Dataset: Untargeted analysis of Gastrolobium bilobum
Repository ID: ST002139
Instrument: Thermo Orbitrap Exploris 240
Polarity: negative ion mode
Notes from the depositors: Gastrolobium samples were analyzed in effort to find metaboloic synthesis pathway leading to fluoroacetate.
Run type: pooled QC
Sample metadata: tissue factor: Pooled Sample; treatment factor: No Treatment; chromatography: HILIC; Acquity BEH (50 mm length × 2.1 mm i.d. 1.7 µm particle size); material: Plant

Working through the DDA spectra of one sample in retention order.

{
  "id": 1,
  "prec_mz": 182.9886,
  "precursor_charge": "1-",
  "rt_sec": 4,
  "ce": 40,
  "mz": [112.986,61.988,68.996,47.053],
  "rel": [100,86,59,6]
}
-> Composition C3HF6O2-; not identified further. Class: Organooxygen compounds.
Fragment ions: 68.996: CF3-; 112.986: C2F3O2-

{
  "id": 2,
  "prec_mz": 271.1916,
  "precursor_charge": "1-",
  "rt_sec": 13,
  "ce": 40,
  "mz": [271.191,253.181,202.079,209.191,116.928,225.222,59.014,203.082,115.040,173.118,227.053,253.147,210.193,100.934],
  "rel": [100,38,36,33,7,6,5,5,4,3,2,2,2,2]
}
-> Likely formula C15H28O4 ([M-H]-, ion C15H27O4-). Class: Fatty Acyls.
Fragment ions: 59.014: C2H3O2-; 115.040: C5H7O3-; 173.118: C9H17O3-; 209.191: C14H25O-; 253.181: C15H25O3-; 271.191: C15H27O4- (precursor)
Ranked candidates for C15H28O4 [M-H]-: Pentadecanedioic acid, O=C(O)CCCCCCCCCCCCCC(=O)O 44%; something else 56%

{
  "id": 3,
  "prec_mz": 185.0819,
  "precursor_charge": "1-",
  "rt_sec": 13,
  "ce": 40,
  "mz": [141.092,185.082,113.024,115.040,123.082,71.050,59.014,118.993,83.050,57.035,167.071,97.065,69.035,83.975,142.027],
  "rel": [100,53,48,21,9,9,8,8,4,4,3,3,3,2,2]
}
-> Likely formula C9H14O4 ([M-H]-, ion C9H13O4-).
Fragment ions: 59.014: C2H3O2-; 71.050: C4H7O-; 83.050: C5H7O-; 113.024: C5H5O3-; 115.040: C5H7O3-; 123.082: C8H11O-; 141.092: C8H13O2-; 185.082: C9H13O4- (precursor)
Ranked candidates for C9H14O4 [M-H]-: SAB 1, CCCC(O)C1=C(C)C(O)OC1=O 9%; SAB 2, CC1=C(C(O)C(C)C)C(=O)OC1O 6%; 4-ethyl-3-hydroxy-3-propan-2-yloxolane-2,5-dione, CCC1C(=O)OC(=O)C1(O)C(C)C 3%; something else 82%
